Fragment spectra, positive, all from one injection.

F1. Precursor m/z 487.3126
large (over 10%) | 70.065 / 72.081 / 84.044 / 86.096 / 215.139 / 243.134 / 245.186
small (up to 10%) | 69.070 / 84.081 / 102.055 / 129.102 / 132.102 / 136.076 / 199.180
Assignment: Ion C23H43N4O7+, likely [M+H]+ of C23H42N4O7; structure open. Estimated probability 0.94. RT = 2.4 min.
Peak formulas, by exact mass: m/z 69.070 C5H9+; m/z 70.065 C4H8N+; m/z 72.081 C4H10N+; m/z 84.044 C4H6NO+; m/z 84.081 C5H10N+; m/z 86.096 C5H12N+; m/z 102.055 C4H8NO2+; m/z 129.102 C6H13N2O+; m/z 132.102 C6H14NO2+; m/z 136.076 C8H10NO+; m/z 199.180 C11H23N2O+; m/z 215.139 C10H19N2O3+; m/z 243.134 C11H19N2O4+; m/z 245.186 C12H25N2O3+

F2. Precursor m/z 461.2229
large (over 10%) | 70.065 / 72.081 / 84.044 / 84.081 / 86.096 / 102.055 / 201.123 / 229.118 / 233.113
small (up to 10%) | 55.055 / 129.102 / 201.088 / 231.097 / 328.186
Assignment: Ion C19H33N4O9+, likely [M+H]+ of C19H32N4O9; structure open. Estimated probability 0.98. RT = 1.8 min.
Peak formulas, by exact mass: m/z 55.055 C4H7+; m/z 70.065 C4H8N+; m/z 72.081 C4H10N+; m/z 84.044 C4H6NO+; m/z 84.081 C5H10N+; m/z 86.096 C5H12N+; m/z 102.055 C4H8NO2+; m/z 129.102 C6H13N2O+; m/z 201.088 C8H13N2O4+; m/z 201.123 C9H17N2O3+; m/z 229.118 C10H17N2O4+; m/z 231.097 C9H15N2O5+; m/z 233.113 C9H17N2O5+; m/z 328.186 C15H26N3O5+

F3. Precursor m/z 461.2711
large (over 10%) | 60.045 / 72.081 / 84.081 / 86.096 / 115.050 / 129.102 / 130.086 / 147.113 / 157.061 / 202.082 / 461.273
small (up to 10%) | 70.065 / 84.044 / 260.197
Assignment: Ion C19H37N6O7+, likely [M+H]+ of C19H36N6O7; structure open. Likely class: Polypeptides. Estimated probability 0.94. RT = 0.4 min.
Peak formulas, by exact mass: m/z 60.045 C2H6NO+; m/z 70.065 C4H8N+; m/z 72.081 C4H10N+; m/z 84.044 C4H6NO+; m/z 84.081 C5H10N+; m/z 86.096 C5H12N+; m/z 115.050 C4H7N2O2+; m/z 129.102 C6H13N2O+; m/z 130.086 C6H12NO2+; m/z 147.113 C6H15N2O2+; m/z 157.061 C6H9N2O3+; m/z 202.082 C7H12N3O4+; m/z 260.197 C12H26N3O3+; m/z 461.273 precursor

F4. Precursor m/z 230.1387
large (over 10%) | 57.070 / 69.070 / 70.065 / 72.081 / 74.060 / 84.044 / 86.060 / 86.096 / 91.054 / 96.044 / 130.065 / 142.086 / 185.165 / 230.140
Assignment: Ion C11H20NO4+, likely [M+H]+ of C11H19NO4; structure open. Likely class: Carboxylic acids and derivatives. Estimated probability 0.91. RT = 0.2 min.
Structure candidates for C11H19NO4 [M+H]+, most likely first: 0.14 CCC(C)C(=O)C(=O)NC(C(=O)O)C(C)C (in silico); 0.03 3-methyl-2-[(4-methyl-2-oxopentanoyl)amino]butanoic acid, CC(C)CC(=O)C(=O)NC(C(=O)O)C(C)C (in silico); 0.03 CCCCC(=O)C(=O)NC(C(=O)O)C(C)C (in silico); 0.80 not listed
Peak formulas, by exact mass: m/z 57.070 C4H9+; m/z 69.070 C5H9+; m/z 70.065 C4H8N+; m/z 72.081 C4H10N+; m/z 74.060 C3H8NO+; m/z 84.044 C4H6NO+; m/z 86.060 C4H8NO+; m/z 86.096 C5H12N+; m/z 91.054 C7H7+; m/z 96.044 C5H6NO+; m/z 130.065 C9H8N+; m/z 142.086 C7H12NO2+; m/z 230.140 precursor

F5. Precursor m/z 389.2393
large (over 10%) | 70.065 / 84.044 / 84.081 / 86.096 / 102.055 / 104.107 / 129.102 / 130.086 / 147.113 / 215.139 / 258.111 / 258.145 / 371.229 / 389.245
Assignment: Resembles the [M+H]+ spectrum of isoleucyl-lysine (CCC(C)C(N)C(=O)NC(CCCCN)C(=O)O, m/z 260.1969); the precursor differs by +C5H7NO3. Likely C17H32N4O6, observed as [M+H]+. The link is tentative. RT = 0.3 min.
Peak formulas, by exact mass: m/z 70.065 C4H8N+; m/z 84.044 C4H6NO+; m/z 84.081 C5H10N+; m/z 86.096 C5H12N+; m/z 102.055 C4H8NO2+; m/z 129.102 C6H13N2O+; m/z 130.086 C6H12NO2+; m/z 147.113 C6H15N2O2+; m/z 215.139 C10H19N2O3+; m/z 258.145 C11H20N3O4+; m/z 371.229 C17H31N4O5+

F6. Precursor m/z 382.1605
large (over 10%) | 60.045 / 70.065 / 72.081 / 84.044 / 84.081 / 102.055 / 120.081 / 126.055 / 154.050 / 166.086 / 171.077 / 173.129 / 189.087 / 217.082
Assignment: Ion C17H24N3O7+, likely [M+H]+ of C17H23N3O7; structure open. Estimated probability 0.98. RT = 1.9 min.
Structure candidates for C17H23N3O7 [M+H]+, most likely first: 0.48 Ser-Glu-Phe, NC(CO)C(=O)NC(CCC(=O)O)C(=O)NC(Cc1ccccc1)C(=O)O; 0.52 not listed
Peak formulas, by exact mass: m/z 60.045 C2H6NO+; m/z 70.065 C4H8N+; m/z 72.081 C4H10N+; m/z 84.044 C4H6NO+; m/z 84.081 C5H10N+; m/z 102.055 C4H8NO2+; m/z 120.081 C8H10N+; m/z 126.055 C6H8NO2+; m/z 154.050 C7H8NO3+; m/z 166.086 C9H12NO2+; m/z 171.077 C7H11N2O3+; m/z 173.129 C8H17N2O2+; m/z 189.087 C7H13N2O4+; m/z 217.082 C8H13N2O5+

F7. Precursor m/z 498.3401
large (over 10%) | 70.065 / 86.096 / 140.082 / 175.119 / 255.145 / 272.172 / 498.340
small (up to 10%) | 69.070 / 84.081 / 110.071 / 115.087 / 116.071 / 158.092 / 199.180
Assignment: Composition C23H44N7O5+; not identified further. Likely class: Polypeptides. Estimated probability 1.00. RT = 2.1 min.
Peak formulas, by exact mass: m/z 69.070 C5H9+; m/z 70.065 C4H8N+; m/z 84.081 C5H10N+; m/z 86.096 C5H12N+; m/z 110.071 C5H8N3+; m/z 115.087 C5H11N2O+; m/z 116.071 C5H10NO2+; m/z 140.082 C6H10N3O+; m/z 158.092 C6H12N3O2+; m/z 175.119 C6H15N4O2+; m/z 199.180 C11H23N2O+; m/z 255.145 C11H19N4O3+; m/z 272.172 C11H22N5O3+; m/z 498.340 precursor

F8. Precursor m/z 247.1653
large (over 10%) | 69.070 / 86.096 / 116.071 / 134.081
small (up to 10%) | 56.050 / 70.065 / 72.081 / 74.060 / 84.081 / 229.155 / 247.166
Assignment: Ion C11H23N2O4+, likely [M+H]+ of C11H22N2O4; structure open. Likely class: Carboxylic acids and derivatives. Estimated probability 0.99. RT = 1.8 min.
Peak formulas, by exact mass: m/z 56.050 C3H6N+; m/z 69.070 C5H9+; m/z 70.065 C4H8N+; m/z 74.060 C3H8NO+; m/z 84.081 C5H10N+; m/z 86.096 C5H12N+; m/z 116.071 C5H10NO2+; m/z 134.081 C5H12NO3+; m/z 247.166 precursor

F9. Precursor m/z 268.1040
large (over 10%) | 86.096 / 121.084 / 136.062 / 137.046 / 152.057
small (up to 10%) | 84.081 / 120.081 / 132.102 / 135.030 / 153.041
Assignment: Ion C10H14N5O4+, likely [M+H]+ of C10H13N5O4; structure open. Likely class: Purine nucleosides. Estimated probability 0.98. RT = 0.5 min.
Structure candidates for C10H13N5O4 [M+H]+, most likely first: 0.14 2'-Deoxyguanosine, N=c1nc(O)c2ncn(C3CC(O)C(CO)O3)c2[nH]1; 0.86 not listed
Peak formulas, by exact mass: m/z 120.081 C8H10N+; m/z 135.030 C5H3N4O+; m/z 136.062 C5H6N5+; m/z 137.046 C5H5N4O+; m/z 152.057 C5H6N5O+; m/z 153.041 C5H5N4O2+

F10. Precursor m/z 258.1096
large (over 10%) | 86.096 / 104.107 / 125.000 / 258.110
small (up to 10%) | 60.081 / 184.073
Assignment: Not annotated. RT = 0.2 min

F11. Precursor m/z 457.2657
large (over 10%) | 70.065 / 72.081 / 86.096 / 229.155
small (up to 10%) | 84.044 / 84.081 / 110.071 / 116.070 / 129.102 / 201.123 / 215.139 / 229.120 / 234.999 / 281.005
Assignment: Ion C21H37N4O7+, likely [M+H]+ of C21H36N4O7; structure open. Estimated probability 0.96. RT = 2.3 min.
Peak formulas, by exact mass: m/z 70.065 C4H8N+; m/z 72.081 C4H10N+; m/z 84.044 C4H6NO+; m/z 84.081 C5H10N+; m/z 86.096 C5H12N+; m/z 110.071 C5H8N3+; m/z 116.070 C5H10NO2+; m/z 129.102 C6H13N2O+; m/z 201.123 C9H17N2O3+; m/z 215.139 C10H19N2O3+; m/z 229.155 C11H21N2O3+

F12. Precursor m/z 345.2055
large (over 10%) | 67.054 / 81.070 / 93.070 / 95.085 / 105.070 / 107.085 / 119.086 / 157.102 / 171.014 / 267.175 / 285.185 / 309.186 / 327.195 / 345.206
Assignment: Composition C21H29O4+; not identified further. Estimated probability 1.00. RT = 0.1 min.
Structure candidates, most likely first: 0.08 CC(=O)C1CCC2C3C(=O)CC4CC(=O)CCC4(C)C3C(=O)CC12C as [M+H]+; 0.07 Poststerone, CC(=O)C1CCC2(O)C3=CC(=O)C4CC(O)C(O)CC4(C)C3CCC12C as [M+H-H2O]+; 0.85 not listed
Peak formulas, by exact mass: m/z 67.054 C5H7+; m/z 81.070 C6H9+; m/z 93.070 C7H9+; m/z 95.085 C7H11+; m/z 105.070 C8H9+; m/z 107.085 C8H11+; m/z 119.086 C9H11+; m/z 157.102 C12H13+; m/z 267.175 C19H23O+; m/z 285.185 C19H25O2+; m/z 309.186 C21H25O2+; m/z 327.195 C21H27O3+; m/z 345.206 precursor

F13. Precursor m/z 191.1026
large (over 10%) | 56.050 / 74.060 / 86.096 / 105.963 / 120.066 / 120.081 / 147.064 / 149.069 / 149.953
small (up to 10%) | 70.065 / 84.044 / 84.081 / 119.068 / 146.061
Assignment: Ion C7H15N2O4+, likely [M+H]+ of C7H14N2O4; structure open. Likely class: Carboxylic acids and derivatives. Estimated probability 0.97. RT = 1.1 min.
Structure candidates for C7H14N2O4 [M+H]+, most likely first: 0.46 alanyl-threonine, CC(N)C(=O)NC(C(=O)O)C(C)O; 0.03 H-thr-ala-oh, CC(NC(=O)C(N)C(C)O)C(=O)O; 0.51 not listed
Peak formulas, by exact mass: m/z 56.050 C3H6N+; m/z 70.065 C4H8N+; m/z 74.060 C3H8NO+; m/z 84.044 C4H6NO+; m/z 84.081 C5H10N+; m/z 86.096 C5H12N+; m/z 120.066 C4H10NO3+

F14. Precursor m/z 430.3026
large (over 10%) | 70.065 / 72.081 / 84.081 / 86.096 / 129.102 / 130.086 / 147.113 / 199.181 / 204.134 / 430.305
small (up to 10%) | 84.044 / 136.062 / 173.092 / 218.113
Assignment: Level 3: related to the [M+H]+ ion of isoleucylisoleucyllysine, CCC(C)C(N)C(=O)NC(C(=O)NC(CCCCN)C(=O)O)C(C)CC, with +C2H3NO (+57.0215 Da). Ion C20H40N5O5+, neutral C20H39N5O5. The link is tentative. RT = 1.0 min.
Peak formulas, by exact mass: m/z 70.065 C4H8N+; m/z 72.081 C4H10N+; m/z 84.044 C4H6NO+; m/z 84.081 C5H10N+; m/z 86.096 C5H12N+; m/z 129.102 C6H13N2O+; m/z 130.086 C6H12NO2+; m/z 136.062 C5H6N5+; m/z 147.113 C6H15N2O2+; m/z 173.092 C7H13N2O3+; m/z 199.181 C11H23N2O+; m/z 204.134 C8H18N3O3+; m/z 430.305 precursor

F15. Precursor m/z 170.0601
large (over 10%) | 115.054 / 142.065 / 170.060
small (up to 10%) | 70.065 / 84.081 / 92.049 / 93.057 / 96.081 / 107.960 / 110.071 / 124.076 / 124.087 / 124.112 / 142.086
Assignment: Composition C11H8NO+; not identified further. Estimated probability 1.00. RT = 1.1 min.
Peak formulas, by exact mass: m/z 115.054 C9H7+; m/z 142.065 C10H8N+; m/z 170.060 precursor

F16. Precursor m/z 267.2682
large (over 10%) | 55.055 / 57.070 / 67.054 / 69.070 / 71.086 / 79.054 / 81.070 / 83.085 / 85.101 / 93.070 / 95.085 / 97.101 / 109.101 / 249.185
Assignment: stearic acid, C18H36O2, [M+H-H2O]+, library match (level 2). SMILES CCCCCCCCCCCCCCCCCC(=O)O Lipid shorthand: FA 18:0. Chain, branch and double-bond positions are not determined. Class: Fatty Acyls. RT = 0.2 min.
Peak formulas, by exact mass: m/z 55.055 C4H7+; m/z 57.070 C4H9+; m/z 67.054 C5H7+; m/z 69.070 C5H9+; m/z 71.086 C5H11+; m/z 79.054 C6H7+; m/z 81.070 C6H9+; m/z 83.085 C6H11+; m/z 85.101 C6H13+; m/z 93.070 C7H9+; m/z 95.085 C7H11+; m/z 97.101 C7H13+; m/z 109.101 C8H13+

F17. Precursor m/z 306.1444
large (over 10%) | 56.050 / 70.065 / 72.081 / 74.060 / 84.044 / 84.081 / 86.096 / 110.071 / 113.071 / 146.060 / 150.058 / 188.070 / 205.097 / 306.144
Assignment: Composition C15H20N3O4+; not identified further. Another ion of the same compound would help confirm this. Estimated probability 0.95. RT = 2.0 min.
Peak formulas, by exact mass: m/z 56.050 C3H6N+; m/z 70.065 C4H8N+; m/z 72.081 C4H10N+; m/z 74.060 C3H8NO+; m/z 84.044 C4H6NO+; m/z 84.081 C5H10N+; m/z 86.096 C5H12N+; m/z 110.071 C5H8N3+; m/z 113.071 C5H9N2O+; m/z 146.060 C9H8NO+; m/z 188.070 C11H10NO2+; m/z 205.097 C11H13N2O2+; m/z 306.144 precursor

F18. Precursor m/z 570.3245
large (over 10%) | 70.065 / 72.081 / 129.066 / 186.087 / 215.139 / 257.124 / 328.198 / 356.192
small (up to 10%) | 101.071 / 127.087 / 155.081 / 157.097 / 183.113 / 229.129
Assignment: Ion C25H44N7O8+, likely [M+H]+ of C25H43N7O8; structure open. Likely class: Polypeptides. Estimated probability 0.93. RT = 2.2 min.
Structure candidates for C25H43N7O8 [M+H]+, most likely first: 0.07 CC(N)C(=O)NCC(=O)NCC(=O)NC(C)C(=O)NC(C(=O)N1CCCC1C(=O)NC(C(=O)O)C(C)C)C(C)C (in silico); 0.03 CC(NC(=O)CN)C(=O)NCC(=O)NC(C)C(=O)NC(C(=O)N1CCCC1C(=O)NC(C(=O)O)C(C)C)C(C)C (in silico); 0.90 not listed
Peak formulas, by exact mass: m/z 70.065 C4H8N+; m/z 72.081 C4H10N+; m/z 101.071 C4H9N2O+; m/z 127.087 C6H11N2O+; m/z 129.066 C5H9N2O2+; m/z 155.081 C7H11N2O2+; m/z 157.097 C7H13N2O2+; m/z 183.113 C9H15N2O2+; m/z 186.087 C7H12N3O3+; m/z 215.139 C10H19N2O3+; m/z 229.129 C9H17N4O3+; m/z 257.124 C10H17N4O4+; m/z 356.192 C15H26N5O5+

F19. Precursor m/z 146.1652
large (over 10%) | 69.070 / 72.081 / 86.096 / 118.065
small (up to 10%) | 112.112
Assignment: Ion C7H20N3+, likely [M+H]+ of C7H19N3; structure open. Likely class: Organonitrogen compounds. Estimated probability 1.00. RT = 1.1 min.
Peak formulas, by exact mass: m/z 69.070 C5H9+; m/z 72.081 C4H10N+; m/z 86.096 C5H12N+

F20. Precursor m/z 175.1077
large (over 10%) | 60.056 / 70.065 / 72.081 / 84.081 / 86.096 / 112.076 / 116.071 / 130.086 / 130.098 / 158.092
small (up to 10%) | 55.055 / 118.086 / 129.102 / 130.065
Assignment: Level 3: related to the [M+H]+ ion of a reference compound, CCNCC(=O)NC(C(=O)O)C(C)C, with -C2H4 (-28.0313 Da). Likely C7H14N2O3, observed as [M+H]+. The link is tentative. RT = 1.1 min.
Peak formulas, by exact mass: m/z 70.065 C4H8N+; m/z 72.081 C4H10N+; m/z 84.081 C5H10N+; m/z 86.096 C5H12N+; m/z 112.076 C6H10NO+; m/z 116.071 C5H10NO2+; m/z 129.102 C6H13N2O+; m/z 130.086 C6H12NO2+

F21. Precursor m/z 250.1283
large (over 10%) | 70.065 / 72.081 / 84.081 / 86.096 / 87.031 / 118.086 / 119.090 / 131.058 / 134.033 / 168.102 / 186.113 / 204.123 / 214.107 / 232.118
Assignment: Ion C10H20NO6+, likely [M+H]+ of C10H19NO6; structure open. Likely class: Carboxylic acids and derivatives. Estimated probability 0.97. RT = 0.4 min.
Structure candidates for C10H19NO6 [M+H]+, most likely first: 0.14 CC(C)C(NCC1(O)OCC(O)C1O)C(=O)O (in silico); 0.13 CC(C)C(NCC(=O)C(O)C(O)CO)C(=O)O; 0.04 O=C(O)CCCCNCC1(O)OCC(O)C1O; 0.69 not listed
Peak formulas, by exact mass: m/z 70.065 C4H8N+; m/z 72.081 C4H10N+; m/z 84.081 C5H10N+; m/z 86.096 C5H12N+; m/z 118.086 C5H12NO2+; m/z 168.102 C9H14NO2+; m/z 186.113 C9H16NO3+; m/z 204.123 C9H18NO4+; m/z 214.107 C10H16NO4+; m/z 232.118 C10H18NO5+

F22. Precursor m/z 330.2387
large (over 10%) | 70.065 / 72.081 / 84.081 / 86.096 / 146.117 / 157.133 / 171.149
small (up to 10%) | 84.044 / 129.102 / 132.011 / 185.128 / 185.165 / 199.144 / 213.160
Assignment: Ion C16H32N3O4+, likely [M+H]+ of C16H31N3O4; structure open. Likely class: Polypeptides. Estimated probability 0.99. RT = 2.4 min.
Peak formulas, by exact mass: m/z 70.065 C4H8N+; m/z 72.081 C4H10N+; m/z 84.044 C4H6NO+; m/z 84.081 C5H10N+; m/z 86.096 C5H12N+; m/z 129.102 C6H13N2O+; m/z 146.117 C7H16NO2+; m/z 157.133 C8H17N2O+; m/z 171.149 C9H19N2O+; m/z 185.128 C9H17N2O2+; m/z 185.165 C10H21N2O+; m/z 199.144 C10H19N2O2+; m/z 213.160 C11H21N2O2+

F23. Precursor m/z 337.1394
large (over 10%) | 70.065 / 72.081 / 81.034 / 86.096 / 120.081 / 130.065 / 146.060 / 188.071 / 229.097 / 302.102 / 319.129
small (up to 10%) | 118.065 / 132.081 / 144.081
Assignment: Ion C16H21N2O6+, likely [M+H]+ of C16H20N2O6; structure open. Estimated probability 0.92. RT = 1.4 min.
Structure candidates for C16H20N2O6 [M+H]+, most likely first: 0.07 NC(Cc1cn(C2OC(CO)C(O)C2O)c2ccccc12)C(=O)O (in silico); 0.05 NC(Cc1c[nH]c2ccccc12)C(=O)OC(C=O)C(O)C(O)CO; 0.03 O=C(CC(O)C(O)CO)NC(Cc1c[nH]c2ccccc12)C(=O)O (in silico); 0.85 not listed
Peak formulas, by exact mass: m/z 70.065 C4H8N+; m/z 72.081 C4H10N+; m/z 81.034 C5H5O+; m/z 86.096 C5H12N+; m/z 118.065 C8H8N+; m/z 120.081 C8H10N+; m/z 130.065 C9H8N+; m/z 132.081 C9H10N+; m/z 144.081 C10H10N+; m/z 146.060 C9H8NO+; m/z 188.071 C11H10NO2+; m/z 229.097 C13H13N2O2+; m/z 302.102 C16H16NO5+; m/z 319.129 C16H19N2O5+

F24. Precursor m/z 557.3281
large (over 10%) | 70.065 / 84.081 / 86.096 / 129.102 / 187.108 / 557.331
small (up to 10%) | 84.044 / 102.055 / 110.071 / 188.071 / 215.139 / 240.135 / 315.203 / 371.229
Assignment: Ion C25H45N6O8+, likely [M+H]+ of C25H44N6O8; structure open. Likely class: Polypeptides. Estimated probability 0.96. RT = 1.1 min.
Peak formulas, by exact mass: m/z 70.065 C4H8N+; m/z 84.044 C4H6NO+; m/z 84.081 C5H10N+; m/z 86.096 C5H12N+; m/z 110.071 C5H8N3+; m/z 129.102 C6H13N2O+; m/z 187.108 C8H15N2O3+; m/z 240.135 C11H18N3O3+; m/z 315.203 C14H27N4O4+; m/z 371.229 C17H31N4O5+; m/z 557.331 precursor

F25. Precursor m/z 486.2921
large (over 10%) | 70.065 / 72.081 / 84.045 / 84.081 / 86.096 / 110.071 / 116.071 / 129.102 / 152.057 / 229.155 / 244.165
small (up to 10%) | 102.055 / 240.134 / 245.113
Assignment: Ion C22H40N5O7+, likely [M+H]+ of C22H39N5O7; structure open. Likely class: Polypeptides. Estimated probability 0.95. RT = 1.6 min.
Peak formulas, by exact mass: m/z 70.065 C4H8N+; m/z 72.081 C4H10N+; m/z 84.045 C4H6NO+; m/z 84.081 C5H10N+; m/z 86.096 C5H12N+; m/z 102.055 C4H8NO2+; m/z 110.071 C5H8N3+; m/z 116.071 C5H10NO2+; m/z 129.102 C6H13N2O+; m/z 152.057 C5H6N5O+; m/z 229.155 C11H21N2O3+; m/z 240.134 C11H18N3O3+; m/z 244.165 C11H22N3O3+; m/z 245.113 C10H17N2O5+

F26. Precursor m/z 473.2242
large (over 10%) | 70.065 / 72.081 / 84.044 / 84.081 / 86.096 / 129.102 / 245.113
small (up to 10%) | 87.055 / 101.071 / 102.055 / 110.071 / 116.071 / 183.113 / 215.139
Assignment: Composition C20H33N4O9+; not identified further. Likely class: Polypeptides. Estimated probability 0.99. RT = 2.0 min.
Peak formulas, by exact mass: m/z 70.065 C4H8N+; m/z 72.081 C4H10N+; m/z 84.044 C4H6NO+; m/z 84.081 C5H10N+; m/z 86.096 C5H12N+; m/z 102.055 C4H8NO2+; m/z 110.071 C5H8N3+; m/z 116.071 C5H10NO2+; m/z 129.102 C6H13N2O+; m/z 215.139 C10H19N2O3+; m/z 245.113 C10H17N2O5+

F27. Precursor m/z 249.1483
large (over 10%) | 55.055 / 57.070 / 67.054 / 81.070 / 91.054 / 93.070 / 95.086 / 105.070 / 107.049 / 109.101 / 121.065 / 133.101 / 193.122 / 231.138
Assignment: Level 4: C15H21O3+. RT = 0.1 min.
Peak formulas, by exact mass: m/z 55.055 C4H7+; m/z 57.070 C4H9+; m/z 67.054 C5H7+; m/z 81.070 C6H9+; m/z 91.054 C7H7+; m/z 93.070 C7H9+; m/z 95.086 C7H11+; m/z 105.070 C8H9+; m/z 107.049 C7H7O+; m/z 109.101 C8H13+; m/z 121.065 C8H9O+; m/z 133.101 C10H13+; m/z 193.122 C12H17O2+; m/z 231.138 C15H19O2+

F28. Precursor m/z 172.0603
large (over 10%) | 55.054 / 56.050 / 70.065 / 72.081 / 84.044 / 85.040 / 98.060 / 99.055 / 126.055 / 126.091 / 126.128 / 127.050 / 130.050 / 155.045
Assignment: Composition C7H10NO4+; not identified further. Likely class: Carboxylic acids and derivatives. Estimated probability 1.00. RT = 0.2 min.
Structure candidates, most likely first: 0.24 N-acetyl-dl-glutamic acid, CC(=O)NC(CCC(=O)O)C(=O)O as [M+H-H2O]+; 0.06 2-(ethynylamino)pentanedioic acid, C#CNC(CCC(=O)O)C(=O)O as [M+H]+; 0.04 CC(=O)C(=O)NC(C(=O)O)C(C)O as [M+H-H2O]+ (in silico); 0.66 not listed
Peak formulas, by exact mass: m/z 55.054 C4H7+; m/z 56.050 C3H6N+; m/z 70.065 C4H8N+; m/z 72.081 C4H10N+; m/z 84.044 C4H6NO+; m/z 98.060 C5H8NO+; m/z 126.055 C6H8NO2+; m/z 130.050 C5H8NO3+

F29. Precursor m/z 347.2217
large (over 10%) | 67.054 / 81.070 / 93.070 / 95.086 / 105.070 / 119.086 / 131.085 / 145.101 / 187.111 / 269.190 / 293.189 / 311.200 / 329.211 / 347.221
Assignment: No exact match. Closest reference: Gitoxigenin, CC12CCC(O)CC1CCC1C2CCC2(C)C(C3=CC(=O)OC3)C(O)CC12O ([M+H-H2O]+ 373.2373), shifted by -26.0157 (-C2H2). That gives C21H31O4+. The link is tentative. RT = 0.1 min.
Peak formulas, by exact mass: m/z 67.054 C5H7+; m/z 81.070 C6H9+; m/z 93.070 C7H9+; m/z 95.086 C7H11+; m/z 105.070 C8H9+; m/z 119.086 C9H11+; m/z 131.085 C10H11+; m/z 145.101 C11H13+; m/z 293.189 C21H25O+; m/z 311.200 C21H27O2+; m/z 329.211 C21H29O3+; m/z 347.221 precursor

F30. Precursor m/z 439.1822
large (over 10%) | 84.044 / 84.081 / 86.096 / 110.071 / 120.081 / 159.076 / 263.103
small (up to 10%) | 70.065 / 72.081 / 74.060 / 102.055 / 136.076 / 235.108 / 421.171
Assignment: Ion C19H27N4O8+, likely [M+H]+ of C19H26N4O8; structure open. Likely class: Polypeptides. Estimated probability 0.98. RT = 1.2 min.
Structure candidates for C19H26N4O8 [M+H]+, most likely first: 0.11 CC(O)C(NC(=O)CNC(=O)C(CC(=O)O)NC(=O)C(N)Cc1ccccc1)C(=O)O (in silico); 0.89 not listed
Peak formulas, by exact mass: m/z 70.065 C4H8N+; m/z 72.081 C4H10N+; m/z 74.060 C3H8NO+; m/z 84.044 C4H6NO+; m/z 84.081 C5H10N+; m/z 86.096 C5H12N+; m/z 102.055 C4H8NO2+; m/z 110.071 C5H8N3+; m/z 120.081 C8H10N+; m/z 136.076 C8H10NO+; m/z 159.076 C6H11N2O3+; m/z 235.108 C12H15N2O3+; m/z 263.103 C13H15N2O4+; m/z 421.171 C19H25N4O7+

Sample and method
Source: Mus musculus
Mass spectrometer: Q Exactive
Treatment: Trypanosoma cruzi infection
Material: small intestine tissue
Setting: duodenum
Method: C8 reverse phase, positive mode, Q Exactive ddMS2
Health: Chagas disease
Distance from anus: 50 cm
Time: 12 days post infection
Project: Mice GIMap Small-Intestine Positive
